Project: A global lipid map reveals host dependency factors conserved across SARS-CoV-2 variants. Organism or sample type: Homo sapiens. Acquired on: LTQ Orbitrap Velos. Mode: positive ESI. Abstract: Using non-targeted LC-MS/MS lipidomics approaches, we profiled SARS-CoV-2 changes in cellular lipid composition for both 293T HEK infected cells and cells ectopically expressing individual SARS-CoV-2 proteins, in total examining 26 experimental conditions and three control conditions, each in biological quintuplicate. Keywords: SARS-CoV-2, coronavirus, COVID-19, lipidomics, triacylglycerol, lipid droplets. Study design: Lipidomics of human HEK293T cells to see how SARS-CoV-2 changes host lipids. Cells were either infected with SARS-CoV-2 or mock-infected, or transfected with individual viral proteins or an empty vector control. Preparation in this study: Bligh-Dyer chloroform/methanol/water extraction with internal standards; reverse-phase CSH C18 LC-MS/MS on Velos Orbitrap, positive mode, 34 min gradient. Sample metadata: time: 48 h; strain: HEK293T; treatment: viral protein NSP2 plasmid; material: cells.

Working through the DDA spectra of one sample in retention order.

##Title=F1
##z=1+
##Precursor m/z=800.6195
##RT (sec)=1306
184.0737/1000 <C5H15NO4P+>
386.2868/75 <C28H36N+>
412.2557/15
415.3821/11
517.3228/24
535.3348/19
536.4674/11
637.6608/16
658.5934/38
659.6122/158 <C40H84O4P+ (C5H3NO4 lost)>
676.7028/22
677.6671/78
702.7027/12
742.6625/12
755.9080/33
756.6835/236
757.5657/911 <C42H80NO8P+•>
758.2885/45
Assignment: The ion is C45H87NO8P+. Class: Glycerophospholipids.

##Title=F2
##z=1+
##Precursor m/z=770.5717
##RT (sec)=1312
125.0007/11
146.9827/88
184.0454/11
184.0745/1000 <C5H15NO4P+>
563.5428/14
564.5463/74
565.5504/33
586.5294/33
587.5311/16
629.5542/265 <C41H73O4+ (C2H8NO4P lost)>
709.5162/18
710.5220/235
711.5255/142 <C40H74NO7P+•>
Assignment: The ion is C43H81NO8P+. Class: Glycerophospholipids.

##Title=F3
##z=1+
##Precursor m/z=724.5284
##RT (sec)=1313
93.0704/39
95.0861/106 <C7H11+>
97.0654/76 <C6H9O+>
97.1018/72 <C7H13+>
107.0862/44 <C8H11+>
109.1018/81 <C8H13+>
111.1175/34
120.9669/599
121.1019/96 <C9H13+>
123.1176/42 <C9H15+>
135.1177/91 <C10H15+>
137.1336/20
145.9987/141 <C2H6NNaO3P+>
149.1334/45 <C11H17+>
163.1493/17
164.0094/1000 <C2H8NNaO4P+>
165.1645/13
176.9935/46 <C3H7NaO5P+>
219.2120/15
247.2433/25
261.2594/46 <C19H33+>
265.2545/63 <C18H33O+>
279.2701/401 <C19H35O+>
305.2854/26
339.2920/22
386.2456/74 <C18H38NNaO4P+>
399.2292/25
415.2249/35
417.2403/78 <C19H39NaO6P+>
441.2405/290 <C21H39NaO6P+>
459.2522/23
561.5277/366 <C37H69O3+ (C2H7NNaO4P lost)>
583.5096/270 <C37H68NaO3+ (C2H8NO4P lost)>
601.5208/56 <C37H70NaO4+ (C2H6NO3P lost)>
681.4874/999 <C37H71NaO7P+ (C2H5N lost)>
724.5301/132 <C39H76NNaO7P+ precursor>
Assignment: C39H76NNaO7P+; most likely C39H76NO7P as [M+Na]+. No structure assigned. Class: Glycerophospholipids.

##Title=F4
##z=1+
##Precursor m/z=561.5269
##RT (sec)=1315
91.0546/30
93.0705/274 <C7H9+>
95.0862/563 <C7H11+>
97.0655/351 <C6H9O+>
97.1019/309 <C7H13+>
105.0701/30
107.0863/205 <C8H11+>
109.1020/344 <C8H13+>
111.0813/56 <C7H11O+>
111.1176/122 <C8H15+>
121.1021/377 <C9H13+>
123.1175/143 <C9H15+>
125.0970/49 <C8H13O+>
133.1017/23
135.1178/283 <C10H15+>
137.1337/56 <C10H17+>
139.1122/21
149.1335/112 <C11H17+>
151.1484/31
153.1277/26
163.1498/42 <C12H19+>
165.1641/25
177.1648/25
191.1797/21
219.2132/16
237.2233/19
247.2437/49 <C18H31+>
261.2595/41 <C19H33+>
265.2541/46 <C18H33O+>
279.2703/1000 <C19H35O+>
279.2965/23
293.2862/19
305.2876/21
307.3000/38
543.5174/87 <C37H67O2+ (H2O lost)>
561.5286/281 <C37H69O3+ precursor>
Assignment: Tentative composition C37H69O3+.

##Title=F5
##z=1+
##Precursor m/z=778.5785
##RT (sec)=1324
91.0547/45 <C7H7+>
93.0704/59 <C7H9+>
95.0861/68 <C7H11+>
105.0704/36
107.0862/46 <C8H11+>
109.1018/36
117.0705/22
119.0862/49 <C9H11+>
121.1019/50 <C9H13+>
131.0863/34
133.1020/43 <C10H13+>
135.1176/34
145.1021/27
147.1177/25
149.1334/12
159.1178/21
161.1335/20
171.1178/10
173.1336/15
175.1494/14
201.1650/11
266.2857/11
294.3173/112 <C20H40N+>
312.3279/12
361.2757/36
364.2631/17
387.2061/12
387.2915/1000 <C25H39O3+>
387.3642/14
392.2944/183 <C20H43NO4P+>
415.3228/61 <C27H43O3+>
418.3104/11
466.3316/10
Assignment: The ion is C45H81NO7P+. Class: Glycerophospholipids.

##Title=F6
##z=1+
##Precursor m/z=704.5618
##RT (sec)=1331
95.0864/65 <C7H11+>
97.1019/106 <C7H13+>
99.1175/56 <C7H15+>
111.0819/22
111.1176/71 <C8H15+>
113.0008/26
113.1334/58 <C8H17+>
121.1019/42 <C9H13+>
127.1488/30
131.1748/24
135.1181/29
149.1335/28
151.0076/23
155.1808/45 <C11H23+>
159.1825/22
184.0740/161 <C5H15NO4P+>
220.2186/25
247.2443/27
255.8696/30
265.2544/59 <C18H33O+>
266.8100/24
280.2671/49
294.3166/30
308.2964/190 <C20H38NO+>
311.2596/121 <C19H35O3+>
312.2628/132
313.2672/73
322.8666/25
323.2971/42 <C21H39O2+>
339.2926/158 <C24H37N+•>
340.2946/230
341.2959/114
364.2607/31
556.8514/28
563.5426/1000 <C37H71O3+ (C2H8NO4P lost)>
673.2131/26
Assignment: The ion is C39H79NO7P+. Class: Glycerophospholipids.

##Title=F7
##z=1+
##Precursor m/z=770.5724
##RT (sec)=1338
91.0546/26
93.0703/100 <C7H9+>
95.0859/171 <C7H11+>
97.0650/26
97.1016/75 <C7H13+>
105.0703/27
107.0860/87 <C8H11+>
109.1016/107 <C8H13+>
111.1174/39
117.0703/15
119.0863/30
121.1017/99 <C9H13+>
123.0809/18
123.1174/61 <C9H15+>
131.0859/33
133.1017/18
135.1174/73 <C10H15+>
137.1328/40
145.1021/22
149.1332/30
151.1485/17
159.1178/33
165.1647/15
173.1331/25
184.0742/271 <C5H15NO4P+>
205.1961/122 <C15H25+>
267.2697/72 <C18H35O+>
271.2433/72 <C20H31+>
285.2804/19
310.3119/23
332.2961/100 <C22H38NO+>
339.2890/18
341.3065/898 <C21H41O3+>
363.2903/42 <C23H39O3+>
395.3175/69 <C24H43O4+>
629.5531/1000 <C41H73O4+ (C2H8NO4P lost)>
Assignment: The ion is C43H81NO8P+. Class: Glycerophospholipids.

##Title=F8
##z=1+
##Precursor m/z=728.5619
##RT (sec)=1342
91.0550/14
93.0705/33
95.0861/132 <C7H11+>
97.0653/18
97.1017/73 <C7H13+>
105.0708/15
107.0863/38
109.1019/94 <C8H13+>
111.1174/23
119.0864/21
121.1019/55 <C9H13+>
123.1176/51 <C9H15+>
125.0972/14
133.1019/38
135.1176/48 <C10H15+>
137.1338/29
139.1130/14
147.1174/28
149.1329/20
161.1336/29
163.1496/18
175.1495/22
245.2281/17
263.2385/25
266.2859/141 <C18H36N+>
273.2572/24
284.2964/13
291.2702/24
292.3019/28
294.3174/119 <C20H40N+>
337.2758/1000 <C21H37O3+>
339.2913/291 <C21H39O3+>
364.2631/142 <C18H39NO4P+>
365.3071/986 <C23H41O3+>
390.2804/38
392.2948/134 <C20H43NO4P+>
Assignment: C41H79NO7P+; most likely C41H78NO7P as [M+H]+. No structure assigned. Class: Glycerophospholipids.
